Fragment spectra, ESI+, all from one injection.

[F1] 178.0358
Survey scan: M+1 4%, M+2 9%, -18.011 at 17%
Low (<10%): 118.0684 [C5H12NS+ (loss of COS)] 178.0358 [C6H12NOS2+ precursor]
Mid (10-50%): 55.0546 [C4H7+] 71.9904 [C2H2NS+] 119.0527 [C5H11OS+ (loss of CHNS)]
High (>50%): 114.0373 [C5H8NS+ (loss of CH4OS)]
Call: Level 2: sulforaphane | C6H11NOS2 | [M+H]+ | CS(=O)CCCCN=C=S. Compound class: Organosulfur compounds / Sulfoxides. Elutes at 1.8 min. Collision energy 30.

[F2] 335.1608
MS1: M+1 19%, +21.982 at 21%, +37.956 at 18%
Low (<10%): 136.0763 [C8H10NO+]
Mid (10-50%): 122.0599 [C7H8NO+]
High (>50%): 164.0707 [C9H10NO2+] 182.0814 [C9H12NO3+]
Call: Composition C17H23N2O5+; not identified further. Elutes at 1.8 min. Collision energy 30.
Chance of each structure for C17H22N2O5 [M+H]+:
  0.34 CC(=O)c1c(C)[nH]c(C(=O)N2CC3COCCC3(C(=O)O)C2)c1C
  0.66 none of these

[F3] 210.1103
Low (<10%): 53.0391 55.0547 [C4H7+] 56.0502 70.0653 [C4H8N+] 96.0446 101.0421 102.0506 105.0448 116.0533 118.0683 144.0476 145.8229 169.2010
Mid (10-50%): 95.0492 [C6H7O+] 98.0602 [C5H8NO+] 103.0578 141.0007 145.0558
High (>50%): 99.0680 210.1102 [C9H17NNaO3+ precursor]
Call: Composition C9H17NNaO3+; not identified further. Another ion of the same compound would help confirm this. Elutes at 1.8 min. Collision energy 30.

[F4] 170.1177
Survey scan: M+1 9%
Low (<10%): 55.0182 [C3H3O+] 57.0702 [C4H9+] 69.0335 [C4H5O+] 100.0755 [C5H10NO+ (loss of C4H6O)] 152.1067 [C9H14NO+ (loss of H2O)]
Mid (10-50%): 55.0546 [C4H7+] 67.0544 [C5H7+] 79.0543 [C6H7+ (loss of C3H9NO2)] 81.0700 [C6H9+ (loss of C3H7NO2)] 86.0601 [C4H8NO+ (loss of C5H8O)] 93.0700 [C7H9+ (loss of C2H7NO2)] 100.1121 [C6H14N+ (loss of C3H2O2)] 109.1015 [C8H13+ (loss of CH3NO2)] 124.1122 [C8H14N+ (loss of CH2O2)] 135.0805 [C9H11O+ (loss of H2O + NH3)] 142.1229 [C8H16NO+ (loss of CO)] 153.0910 [C9H13O2+ (loss of NH3)]
High (>50%): 83.0856 [C6H11+ (loss of C3H5NO2)] 97.1013 [C7H13+ (loss of C2H3NO2)] 107.0856 [C8H11+ (loss of CH5NO2)] 125.0963 [C8H13O+ (loss of CH3NO)] 170.1174 [C9H16NO2+ precursor]
Call: Composition C9H16NO2+; not identified further. Elutes at 1.8 min. Collision energy 30.

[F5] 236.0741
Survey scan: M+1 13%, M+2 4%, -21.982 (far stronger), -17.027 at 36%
Low (<10%): 123.9411 151.9437 204.0800
Mid (10-50%): 81.0338 [C5H5O+] 141.0010 [C6H5O2S+ (loss of C6H9N)] 220.2776
High (>50%): 219.0472 [C12H11O2S+ (loss of NH3)]
Call: Composition C12H14NO2S+; not identified further. Elutes at 1.8 min. Collision energy 30.

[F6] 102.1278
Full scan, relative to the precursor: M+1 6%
Low (<10%): 58.0654 [C3H8N+ (loss of C3H8)] 60.0448 72.0809 [C4H10N+ (loss of C2H6)]
Mid (10-50%): 74.0965 [C4H12N+ (loss of C2H4)]
High (>50%): 102.1279 [C6H16N+ precursor]
Call: Ion C6H16N+, likely [M+H]+ of C6H15N; structure open. Class: Organonitrogen compounds. Elutes at 1.8 min. Collision energy 30.
Chance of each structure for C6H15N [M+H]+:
  0.45 Triethylamine, CCN(CC)CC
  0.55 none of these

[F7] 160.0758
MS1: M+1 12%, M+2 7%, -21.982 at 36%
Low (<10%): 65.0057 67.0543 69.0699 77.0386 [C6H5+ (loss of C4H5NO)] 79.0542 81.0334 100.0755 114.0913 125.0966 129.0573 146.0604 [C9H8NO+ (loss of CH2)]
Mid (10-50%): 53.0389 [C4H5+] 96.0807 105.0448 117.0574 [C8H7N+•] 128.0492 [C9H6N+ (loss of CH4O)]
High (>50%): 95.0492 [C6H7O+ (loss of C4H3N)] 142.9961 145.0524 [C9H7NO+•] 160.0760 [C10H10NO+ precursor]
Call: Composition C10H10NO+; not identified further. Elutes at 1.8 min. Collision energy 30.

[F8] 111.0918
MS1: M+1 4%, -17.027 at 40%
Low (<10%): 70.0653 [C4H8N+ (loss of C2H3N)] 83.0605 [C4H7N2+ (loss of C2H4)] 86.9619 90.9735 96.0684
High (>50%): 111.0918 [C6H11N2+ precursor]
Call: Composition C6H11N2+; not identified further. Elutes at 1.8 min. Collision energy 30.

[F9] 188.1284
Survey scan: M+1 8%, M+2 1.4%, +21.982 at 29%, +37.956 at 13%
Low (<10%): 67.0545 [C5H7+] 79.0541 [C6H7+] 83.0857 [C6H11+] 84.0807 [C5H10N+] 110.0234 152.1070 [C9H14NO+ (loss of 2 H2O)] 160.0244 170.0825 171.1011 [C9H15O3+ (loss of NH3)]
Mid (10-50%): 97.1012 [C7H13+ (loss of C2H5NO3)] 107.0856 [C8H11+ (loss of CH7NO3)] 124.1125 [C8H14N+ (loss of CH2O2 + H2O)] 125.0963 [C8H13O+ (loss of CH5NO2)] 135.0803 [C9H11O+ (loss of 2 H2O + NH3)] 142.1228 [C8H16NO+ (loss of CH2O2)] 153.0912 [C9H13O2+ (loss of H2O + NH3)]
High (>50%): 170.1177 [C9H16NO2+ (loss of H2O)]
Call: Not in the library, but it fragments like Azelaic acid (O=C(O)CCCCCCCC(=O)O) offset by -0.9840 = +HN -O. That gives C9H17NO3 ([M+H]+). The formula is firmer than the structure. Elutes at 1.8 min. Collision energy 30.

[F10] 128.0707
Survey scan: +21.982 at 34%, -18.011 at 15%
Low (<10%): 105.0620
Mid (10-50%): 82.0653 [C5H8N+ (loss of CH2O2)] 100.0758 [C5H10NO+ (loss of CO)] 110.0598 [C6H8NO+ (loss of H2O)]
High (>50%): 84.0446 [C4H6NO+ (loss of C2H4O)] 128.0707 [C6H10NO2+ precursor]
Call: Ion C6H10NO2+, likely [M+H]+ of C6H9NO2; structure open. Elutes at 1.8 min. Collision energy 30.

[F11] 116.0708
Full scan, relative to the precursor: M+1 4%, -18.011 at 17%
Low (<10%): 57.0340 [C3H5O+ (loss of C2H5NO)] 57.9218 74.0965
Mid (10-50%): 70.0652 [C4H8N+ (loss of CH2O2)] 74.0601 [C3H8NO+ (loss of C2H2O)] 98.0603 [C5H8NO+ (loss of H2O)]
High (>50%): 116.0706 [C5H10NO2+ precursor]
Call: Ion C5H10NO2+, likely [M+H]+ of C5H9NO2; structure open. Elutes at 1.8 min. Collision energy 30.

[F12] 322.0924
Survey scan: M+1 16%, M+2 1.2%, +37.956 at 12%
Low (<10%): 164.0707 [C9H10NO2+] 174.0549 [C10H8NO2+] 234.0766 258.0763 276.0868 [C14H14NO5+ (loss of CH2O2)] 304.0815
Mid (10-50%): 322.0922 [C15H16NO7+ precursor]
High (>50%): 146.0601 [C9H8NO+]
Call: Composition C15H16NO7+; not identified further. Elutes at 1.8 min. Collision energy 30.
Chance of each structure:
  0.08 O=C1OC2C(O)COC2(O)C1(O)Cc1c[nH]c2cccc(O)c12 as [M+H]+ (in silico)
  0.03 O=C(OC1=C(CO)N=C2C=CC=CC21)C1OC(O)(CO)C(O)C1O as [M+H-H2O]+
  0.89 none of these

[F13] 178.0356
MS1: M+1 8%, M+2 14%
Low (<10%): 178.0352 [C6H12NOS2+ precursor]
Mid (10-50%): 55.0546 [C4H7+] 71.9903 [C2H2NS+] 119.0527 [C5H11OS+ (loss of CHNS)]
High (>50%): 114.0373 [C5H8NS+ (loss of CH4OS)]
Call: [M+H]+ of C6H11NOS2: sulforaphane, C[S+]([O-])CCCCN=C=S, or an isomer much like it. Class: Sulfoxides. Elutes at 1.9 min. Collision energy 30.
Chance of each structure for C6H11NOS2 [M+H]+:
  0.46 sulforaphane, C[S+]([O-])CCCCN=C=S
  0.54 none of these

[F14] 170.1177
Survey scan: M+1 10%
Low (<10%): 55.0182 [C3H3O+] 81.0700 [C6H9+ (loss of C3H7NO2)] 111.0805 [C7H11O+ (loss of C2H5NO)] 152.1072 [C9H14NO+ (loss of H2O)]
Mid (10-50%): 55.0546 [C4H7+] 57.0701 [C4H9+] 67.0544 [C5H7+] 69.0338 [C4H5O+] 79.0543 [C6H7+ (loss of C3H9NO2)] 86.0603 [C4H8NO+ (loss of C5H8O)] 93.0700 [C7H9+ (loss of C2H7NO2)] 100.1123 [C6H14N+ (loss of C3H2O2)] 109.1012 [C8H13+ (loss of CH3NO2)] 124.1122 [C8H14N+ (loss of CH2O2)] 135.0806 [C9H11O+ (loss of H2O + NH3)] 142.1228 [C8H16NO+ (loss of CO)] 153.0912 [C9H13O2+ (loss of NH3)]
High (>50%): 83.0856 [C6H11+ (loss of C3H5NO2)] 97.1013 [C7H13+ (loss of C2H3NO2)] 107.0857 [C8H11+ (loss of CH5NO2)] 125.0963 [C8H13O+ (loss of CH3NO)] 170.1177 [C9H16NO2+ precursor]
Call: Composition C9H16NO2+; not identified further. Elutes at 1.9 min. Collision energy 30.

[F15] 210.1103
Low (<10%): 55.0546 [C4H7+] 61.0108 70.0653 [C4H8N+] 96.0442 [C5H6NO+] 105.0446 116.0525 118.0683 129.0551 [C6H9O3+ (loss of C3H8NNa)] 144.0485 145.0549 182.1655
Mid (10-50%): 95.0490 [C6H7O+] 98.0600 [C5H8NO+] 103.0577 141.0007
High (>50%): 99.0680 210.1105 [C9H17NNaO3+ precursor]
Call: Composition C9H17NNaO3+; not identified further. Another ion of the same compound would help confirm this. Elutes at 1.9 min. Collision energy 30.

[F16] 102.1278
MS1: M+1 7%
Low (<10%): 58.0655 [C3H8N+ (loss of C3H8)] 60.0448 72.0808 [C4H10N+ (loss of C2H6)]
Mid (10-50%): 74.0965 [C4H12N+ (loss of C2H4)]
High (>50%): 102.1278 [C6H16N+ precursor]
Call: Ion C6H16N+, likely [M+H]+ of C6H15N; structure open. Class: Organonitrogen compounds. Elutes at 1.9 min. Collision energy 30.
Chance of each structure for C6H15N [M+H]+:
  0.45 Triethylamine, CCN(CC)CC
  0.55 none of these

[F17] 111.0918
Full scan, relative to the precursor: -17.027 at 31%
Low (<10%): 70.0654 [C4H8N+ (loss of C2H3N)] 83.0606 [C4H7N2+ (loss of C2H4)] 96.0682
High (>50%): 111.0917 [C6H11N2+ precursor]
Call: Composition C6H11N2+; not identified further. Elutes at 1.9 min. Collision energy 30.

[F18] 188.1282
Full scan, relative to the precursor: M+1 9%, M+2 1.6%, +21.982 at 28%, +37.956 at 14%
Low (<10%): 55.0547 [C4H7+] 79.0542 [C6H7+] 83.0857 [C6H11+] 84.0809 [C5H10N+] 93.0701 [C7H9+ (loss of C2H9NO3)] 110.0238 124.1125 [C8H14N+ (loss of CH2O2 + H2O)] 152.1072 [C9H14NO+ (loss of 2 H2O)] 160.0248 171.1018 [C9H15O3+ (loss of NH3)]
Mid (10-50%): 97.1013 [C7H13+ (loss of C2H5NO3)] 107.0856 [C8H11+ (loss of CH7NO3)] 125.0963 [C8H13O+ (loss of CH5NO2)] 135.0805 [C9H11O+ (loss of 2 H2O + NH3)] 142.1228 [C8H16NO+ (loss of CH2O2)] 153.0910 [C9H13O2+ (loss of H2O + NH3)]
High (>50%): 170.1177 [C9H16NO2+ (loss of H2O)]
Call: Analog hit: Azelaic acid | O=C(O)CCCCCCCC(=O)O | [M+H]+ | delta -0.9840 | +HN -O. Likely C9H17NO3, observed as [M+H]+. The link is tentative. Elutes at 1.9 min. Collision energy 30.

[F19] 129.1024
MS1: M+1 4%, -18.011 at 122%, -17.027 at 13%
Low (<10%): 54.9474 60.8872
Mid (10-50%): 57.0452 [C2H5N2+ (loss of C4H8O)] 61.0111 111.0922 [C6H11N2+ (loss of H2O)]
High (>50%): 129.1021 [C6H13N2O+ precursor]
Call: Composition C6H13N2O+; not identified further. Elutes at 1.9 min. Collision energy 30.

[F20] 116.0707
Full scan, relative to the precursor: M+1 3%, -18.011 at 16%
Low (<10%): 55.0545 [C4H7+ (loss of CH3NO2)] 57.0340 [C3H5O+ (loss of C2H5NO)] 74.0235 [C2H4NO2+ (loss of C3H6)] 74.0964
Mid (10-50%): 74.0600 [C3H8NO+ (loss of C2H2O)] 98.0601 [C5H8NO+ (loss of H2O)]
High (>50%): 70.0652 [C4H8N+ (loss of CH2O2)] 116.0707 [C5H10NO2+ precursor]
Call: Ion C5H10NO2+, likely [M+H]+ of C5H9NO2; structure open. Elutes at 1.9 min. Collision energy 30.

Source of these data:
Species: Arabidopsis thaliana
Acquired on: Thermo Q Exactive HF hybrid Orbitrap
Material: plant tissue
Method: HILIC amide, positive mode
Project: Arabidopsis Nit1 knockout metabolomics
